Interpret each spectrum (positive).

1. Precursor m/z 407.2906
82.0655: 18 (C5H8N+)
84.0810: 57 (C5H10N+)
85.0841: 3
110.0608: 3 (C6H8NO+)
130.0865: 9 (C6H12NO2+)
134.0971: 4 (C9H12N+)
140.0705: 3 (C7H10NO2+)
144.0814: 3 (C10H10N+)
161.1075: 17 (C10H13N2+)
162.0914: 3 (C10H12NO+)
164.1077: 3 (C10H14NO+)
167.1435: 3 (C11H19O+)
179.1184: 6 (C10H15N2O+)
278.2114: 4 (C17H28NO2+)
344.2582: 9 (C22H34NO2+)
361.2846: 5 (C22H37N2O2+)
389.2798: 3 (C23H37N2O3+)
407.2900: 100 (C23H39N2O4+ precursor)
ID: Likely formula C23H38N2O4 ([M+H]+, ion C23H39N2O4+). Confidence 0.72. Retention 8.2 min.

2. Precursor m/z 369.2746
84.0811: 6 (C5H10N+)
97.0651: 18 (C6H9O+)
113.0599: 17 (C6H9O2+)
125.0599: 100 (C7H9O2+)
126.0633: 8
223.1691: 25 (C14H23O2+)
351.2644: 9 (C20H35N2O3+)
369.2748: 86 (C20H37N2O4+ precursor)
ID: Likely formula C20H36N2O4 ([M+H]+, ion C20H37N2O4+). Confidence 0.77. Retention 7.8 min.

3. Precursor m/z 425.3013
83.0495: 9 (C5H7O+)
84.0811: 13 (C5H10N+)
93.0698: 3 (C7H9+)
107.0854: 4 (C8H11+)
111.0440: 69 (C6H7O2+)
112.0478: 4
129.1025: 3 (C6H13N2O+)
130.0859: 4 (C6H12NO2+)
153.0906: 11 (C9H13O2+)
163.1481: 4 (C12H19+)
233.1903: 3 (C16H25O+)
251.2001: 24 (C16H27O2+)
252.2041: 4
279.1952: 8 (C17H27O3+)
407.2910: 8 (C23H39N2O4+)
425.3005: 100 (C23H41N2O5+ precursor)
ID: Tentative composition C23H41N2O5+. Confidence 0.66. Retention 8.4 min.

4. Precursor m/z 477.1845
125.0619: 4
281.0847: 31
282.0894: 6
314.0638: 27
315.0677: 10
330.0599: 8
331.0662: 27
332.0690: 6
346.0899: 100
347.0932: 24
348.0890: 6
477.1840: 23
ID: No annotation. Retention 8.1 min.

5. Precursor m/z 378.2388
79.0542: 4 (C6H7+)
95.0602: 4 (C5H7N2+)
97.0649: 20 (C6H9O+)
107.0852: 4 (C8H11+)
110.0714: 22 (C5H8N3+)
113.0599: 16 (C6H9O2+)
125.0597: 100 (C7H9O2+)
126.0623: 6
156.0766: 35 (C6H10N3O2+)
223.1694: 18 (C14H23O2+)
316.2378: 15 (C19H30N3O+)
360.2274: 20 (C20H30N3O3+)
361.2304: 6
362.0833: 7
378.2381: 47 (C20H32N3O4+ precursor)
ID: Likely formula C20H31N3O4 ([M+H]+, ion C20H32N3O4+). Likely class: Carboxylic acids and derivatives. Confidence 0.72. Retention 7.8 min.

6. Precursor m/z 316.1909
130.0650: 5 (C9H8N+)
144.0805: 5 (C10H10N+)
172.0760: 7 (C11H10NO+)
173.0834: 17 (C11H11NO+•)
183.0676: 8
184.0753: 21 (C12H10NO+)
186.0911: 20 (C12H12NO+)
188.0714: 5 (C11H10NO2+)
197.0832: 5
198.0909: 18 (C13H12NO+)
199.0968: 4
202.0860: 15 (C12H12NO2+)
210.0917: 35
211.0944: 7
212.1058: 5
214.0855: 6 (C13H12NO2+)
224.1066: 14
238.1230: 7 (C16H16NO+)
298.1797: 100 (C19H24NO2+)
299.1833: 17
314.1762: 6
316.1903: 83 (C19H26NO3+ precursor)
ID: Likely formula C19H25NO3 ([M+H]+, ion C19H26NO3+). Confidence 0.92. Retention 8.3 min.

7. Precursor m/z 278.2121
120.0452: 9 (C7H6NO+)
134.0598: 8 (C8H8NO+)
135.0678: 7 (C8H9NO+•)
138.0548: 5 (C7H8NO2+)
148.0757: 29 (C9H10NO+)
149.0829: 11 (C9H11NO+•)
162.0916: 7 (C10H12NO+)
166.0860: 6 (C9H12NO2+)
167.0939: 7 (C9H13NO2+•)
174.0924: 5
192.1002: 6
193.1089: 4 (C11H15NO2+•)
260.2001: 10 (C17H26NO+)
278.2116: 100 (C17H28NO2+ precursor)
ID: Ion formula C17H28NO2+; adduct and structure open. Confidence 1.00. Retention 8.1 min.

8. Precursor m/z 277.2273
120.0441: 4 (C7H6NO+)
121.0755: 5 (C7H9N2+)
133.0757: 8 (C8H9N2+)
134.0823: 6
147.0918: 25 (C9H11N2+)
148.0989: 9 (C9H12N2+•)
151.0867: 4 (C8H11N2O+)
152.0936: 6 (C8H12N2O+•)
161.1071: 8 (C10H13N2+)
162.1147: 7 (C10H14N2+•)
165.1020: 16 (C9H13N2O+)
166.1097: 11 (C9H14N2O+•)
173.1068: 3
175.1224: 6 (C11H15N2+)
191.1171: 5 (C11H15N2O+)
192.1256: 4 (C11H16N2O+•)
259.2170: 8 (C17H27N2+)
277.2273: 100 (C17H29N2O+ precursor)
ID: Ion formula C17H29N2O+; adduct and structure open. Confidence 0.92. Retention 8.3 min.

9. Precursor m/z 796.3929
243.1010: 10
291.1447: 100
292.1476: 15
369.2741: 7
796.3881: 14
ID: No annotation. Retention 7.9 min.

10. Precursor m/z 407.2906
82.0654: 17 (C5H8N+)
84.0811: 59 (C5H10N+)
85.0838: 3
110.0598: 4 (C6H8NO+)
130.0867: 11 (C6H12NO2+)
134.0965: 4 (C9H12N+)
161.1074: 15 (C10H13N2+)
167.1433: 5 (C11H19O+)
179.1181: 7 (C10H15N2O+)
278.2112: 4 (C17H28NO2+)
292.2292: 3
344.2600: 7
361.2842: 4 (C22H37N2O2+)
362.0858: 3
389.2812: 5 (C23H37N2O3+)
407.2901: 100 (C23H39N2O4+ precursor)
ID: Likely formula C23H38N2O4 ([M+H]+, ion C23H39N2O4+). Confidence 0.72. Retention 8.2 min.

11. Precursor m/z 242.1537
130.0646: 2 (C9H8N+)
144.0809: 4 (C10H10N+)
158.0599: 4 (C10H8NO+)
159.0676: 48 (C10H9NO+•)
160.0714: 7
172.0755: 10 (C11H10NO+)
173.0832: 16 (C11H11NO+•)
184.0752: 12 (C12H10NO+)
185.0814: 4
186.0899: 4
198.0910: 10 (C13H12NO+)
199.0968: 4
242.1534: 100 (C16H20NO+ precursor)
ID: Ion formula C16H20NO+; adduct and structure open. Likely class: Quinolines and derivatives. Confidence 1.00. Retention 7.8 min.

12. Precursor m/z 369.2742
84.0808: 6 (C5H10N+)
97.0647: 16 (C6H9O+)
113.0595: 16 (C6H9O2+)
125.0595: 100 (C7H9O2+)
126.0631: 8
223.1688: 21 (C14H23O2+)
351.2635: 8 (C20H35N2O3+)
369.2741: 64 (C20H37N2O4+ precursor)
ID: Likely formula C20H36N2O4 ([M+H]+, ion C20H37N2O4+). Confidence 0.77. Retention 7.8 min.

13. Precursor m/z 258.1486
130.0648: 3 (C9H8N+)
132.0442: 3 (C8H6NO+)
144.0446: 3 (C9H6NO+)
146.0605: 2 (C9H8NO+)
158.0599: 12 (C10H8NO+)
159.0674: 14 (C10H9NO+•)
160.0744: 4
162.0549: 3 (C9H8NO2+)
172.0760: 6 (C11H10NO+)
173.0814: 3
174.0561: 2
175.0631: 4 (C10H9NO2+•)
176.0694: 2
183.0669: 3 (C12H9NO+•)
184.0756: 13 (C12H10NO+)
198.0915: 9 (C13H12NO+)
212.1054: 4
258.1485: 100 (C16H20NO2+ precursor)
ID: Formula C16H19NO2 ([M+H]+), rings plus double bonds: 8. No structure assigned. Retention 7.9 min.

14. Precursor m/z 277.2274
121.0760: 6 (C7H9N2+)
133.0760: 8 (C8H9N2+)
134.0829: 4 (C8H10N2+•)
135.0919: 3 (C8H11N2+)
147.0915: 26 (C9H11N2+)
148.0761: 3 (C9H10NO+)
148.0983: 11
149.1066: 3 (C9H13N2+)
151.0863: 3 (C8H11N2O+)
152.0937: 4 (C8H12N2O+•)
161.1071: 7 (C10H13N2+)
162.1155: 6 (C10H14N2+•)
165.1022: 17 (C9H13N2O+)
166.1098: 10 (C9H14N2O+•)
173.1075: 4
174.1136: 3
175.1233: 6 (C11H15N2+)
191.1174: 5 (C11H15N2O+)
192.1250: 4 (C11H16N2O+•)
259.2169: 6 (C17H27N2+)
261.2330: 4
277.2272: 100 (C17H29N2O+ precursor)
ID: Ion formula C17H29N2O+; adduct and structure open. Confidence 0.92. Retention 8.2 min.

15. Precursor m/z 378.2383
97.0650: 18 (C6H9O+)
110.0711: 26 (C5H8N3+)
113.0602: 17 (C6H9O2+)
125.0596: 100 (C7H9O2+)
126.0627: 6
156.0768: 32 (C6H10N3O2+)
223.1688: 20 (C14H23O2+)
316.2385: 17 (C19H30N3O+)
360.2282: 27 (C20H30N3O3+)
361.2309: 4
378.2381: 51 (C20H32N3O4+ precursor)
ID: Likely formula C20H31N3O4 ([M+H]+, ion C20H32N3O4+). Likely class: Carboxylic acids and derivatives. Confidence 0.72. Retention 7.8 min.

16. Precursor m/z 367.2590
84.0810: 100 (C5H10N+)
85.0847: 6
95.0493: 9 (C6H7O+)
95.0859: 5 (C7H11+)
97.0648: 5 (C6H9O+)
109.0648: 12 (C7H9O+)
123.0443: 25 (C7H7O2+)
125.0597: 6 (C7H9O2+)
130.0863: 9 (C6H12NO2+)
147.1135: 8 (C6H15N2O2+)
175.1484: 4 (C13H19+)
221.1535: 22 (C14H21O2+)
304.2272: 30 (C19H30NO2+)
305.2306: 5
349.2477: 4 (C20H33N2O3+)
367.2587: 46 (C20H35N2O4+ precursor)
ID: Likely formula C20H34N2O4 ([M+H]+, ion C20H35N2O4+). Confidence 0.85. Retention 8.3 min.

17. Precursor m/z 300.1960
172.0766: 5 (C11H10NO+)
173.0835: 20 (C11H11NO+•)
174.0905: 5 (C11H12NO+)
184.0761: 7 (C12H10NO+)
196.0754: 8
197.0831: 23 (C13H11NO+•)
198.0916: 16 (C13H12NO+)
210.0919: 13
211.0978: 7
212.1055: 4
224.1076: 9
225.1138: 6
282.1846: 100 (C19H24NO+)
283.1888: 19
298.1794: 5
300.1960: 31 (C19H26NO2+ precursor)
ID: Likely formula C19H25NO2 ([M+H]+, ion C19H26NO2+). Likely class: Quinolines and derivatives. Confidence 0.95. Retention 7.8 min.
Possible structures for C19H25NO2 [M+H]+ (probability): 1-hydroxy-3-methyl-2-[(E)-non-2-enyl]quinolin-4-one, CCCCCCC=CCc1c(C)c(=O)c2ccccc2n1O (30%); 2-[(E)-1-hydroxynon-2-enyl]-3-methyl-1H-quinolin-4-one, CCCCCCC=CC(O)c1[nH]c2ccccc2c(=O)c1C (12%); something else (58%)

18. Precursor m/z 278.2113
120.0445: 15 (C7H6NO+)
134.0601: 9 (C8H8NO+)
135.0688: 5 (C8H9NO+•)
138.0547: 4 (C7H8NO2+)
148.0758: 34 (C9H10NO+)
149.0828: 12 (C9H11NO+•)
162.0906: 7 (C10H12NO+)
163.0972: 5
166.0862: 8 (C9H12NO2+)
167.0942: 8 (C9H13NO2+•)
174.0922: 5
192.1029: 4
260.2008: 11 (C17H26NO+)
278.2112: 100 (C17H28NO2+ precursor)
ID: Ion formula C17H28NO2+; adduct and structure open. Confidence 1.00. Retention 8.0 min.

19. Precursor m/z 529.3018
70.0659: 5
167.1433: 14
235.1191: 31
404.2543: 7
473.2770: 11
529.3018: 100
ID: No confident match or formula. Retention 8.2 min.

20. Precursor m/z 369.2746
84.0810: 10 (C5H10N+)
97.0651: 16 (C6H9O+)
113.0598: 15 (C6H9O2+)
125.0597: 100 (C7H9O2+)
126.0632: 8
223.1689: 26 (C14H23O2+)
351.2638: 27 (C20H35N2O3+)
352.2676: 6
369.2744: 49 (C20H37N2O4+ precursor)
ID: Likely formula C20H36N2O4 ([M+H]+, ion C20H37N2O4+). Confidence 0.77. Retention 8.0 min.

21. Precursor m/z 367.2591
84.0810: 100 (C5H10N+)
85.0846: 4
95.0493: 7 (C6H7O+)
95.0856: 6 (C7H11+)
97.0648: 4 (C6H9O+)
109.0650: 9 (C7H9O+)
123.0441: 21 (C7H7O2+)
125.0596: 5 (C7H9O2+)
130.0860: 7 (C6H12NO2+)
147.1127: 8 (C6H15N2O2+)
175.1476: 6 (C13H19+)
221.1536: 21 (C14H21O2+)
304.2275: 30 (C19H30NO2+)
305.2312: 6
349.2468: 4 (C20H33N2O3+)
367.2587: 49 (C20H35N2O4+ precursor)
ID: Likely formula C20H34N2O4 ([M+H]+, ion C20H35N2O4+). Confidence 0.84. Retention 8.3 min.

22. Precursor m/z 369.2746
81.0701: 6 (C6H9+)
84.0812: 36 (C5H10N+)
95.0494: 4 (C6H7O+)
95.0853: 6 (C7H11+)
97.0650: 16 (C6H9O+)
109.0653: 5 (C7H9O+)
113.0601: 13 (C6H9O2+)
123.0444: 13 (C7H7O2+)
125.0598: 100 (C7H9O2+)
126.0631: 7
129.1021: 5 (C6H13N2O+)
130.0870: 7 (C6H12NO2+)
147.1130: 11 (C6H15N2O2+)
221.1536: 9 (C14H21O2+)
223.1694: 29 (C14H23O2+)
351.2645: 27 (C20H35N2O3+)
352.2671: 6
367.2593: 33
369.2743: 57 (C20H37N2O4+ precursor)
ID: Ion formula C20H37N2O4+; adduct and structure open. Confidence 0.91. Retention 8.1 min.

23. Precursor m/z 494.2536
70.0661: 7
84.0812: 7 (C5H10N+)
93.0698: 9 (C7H9+)
105.0702: 5 (C8H9+)
107.0495: 8 (C7H7O+)
111.0079: 64 (C5H3O3+)
116.0713: 6 (C5H10NO2+)
119.0851: 13 (C9H11+)
121.1012: 39 (C9H13+)
133.1011: 7 (C10H13+)
139.0390: 8 (C7H7O3+)
143.0855: 7 (C11H11+)
147.0804: 20 (C10H11O+)
161.0960: 23 (C11H13O+)
174.0673: 6
189.0914: 47 (C12H13O2+)
190.0925: 6
231.1018: 100 (C14H15O3+)
232.1040: 13
272.1648: 7 (C17H22NO2+)
476.2421: 9 (C29H34NO5+)
494.2544: 10 (C29H36NO6+ precursor)
ID: Precursor ion composition C29H36NO6+; no structure assigned. Retention 7.7 min.

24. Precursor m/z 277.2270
121.0760: 5 (C7H9N2+)
133.0766: 10 (C8H9N2+)
134.0824: 5
135.0919: 5 (C8H11N2+)
147.0915: 30 (C9H11N2+)
148.0755: 8 (C9H10NO+)
148.0985: 13 (C9H12N2+•)
151.0855: 4 (C8H11N2O+)
152.0943: 5 (C8H12N2O+•)
161.1080: 8 (C10H13N2+)
162.1149: 8 (C10H14N2+•)
165.1020: 15 (C9H13N2O+)
166.1094: 12 (C9H14N2O+•)
167.0930: 3
173.1070: 4
175.1228: 5 (C11H15N2+)
191.1184: 7 (C11H15N2O+)
259.2168: 5 (C17H27N2+)
260.2007: 3 (C17H26NO+)
261.2339: 7
277.2275: 100 (C17H29N2O+ precursor)
ID: Ion formula C17H29N2O+; adduct and structure open. Confidence 0.92. Retention 8.1 min.

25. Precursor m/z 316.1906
130.0659: 5 (C9H8N+)
144.0809: 6 (C10H10N+)
158.0605: 5 (C10H8NO+)
172.0761: 8 (C11H10NO+)
173.0838: 22 (C11H11NO+•)
174.0901: 6
183.0678: 10
184.0760: 24 (C12H10NO+)
186.0918: 32 (C12H12NO+)
196.0761: 7
198.0916: 24 (C13H12NO+)
199.0974: 6
202.0865: 16 (C12H12NO2+)
210.0917: 47
211.0955: 10
212.1064: 8 (C14H14NO+)
214.0864: 6 (C13H12NO2+)
224.1075: 15
238.1235: 9 (C16H16NO+)
298.1807: 100 (C19H24NO2+)
299.1844: 17
316.1914: 71 (C19H26NO3+ precursor)
ID: Likely formula C19H25NO3 ([M+H]+, ion C19H26NO3+). Confidence 0.92. Retention 8.3 min.

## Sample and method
Organism: Burkholderia
Mass spectrometer: impact
Sample metadata: extract: solid-phase extraction; strain: Burkholderia multivorans CF-1; time: 24 h; medium: LB
Project: Burkholderia trimethoprim LB
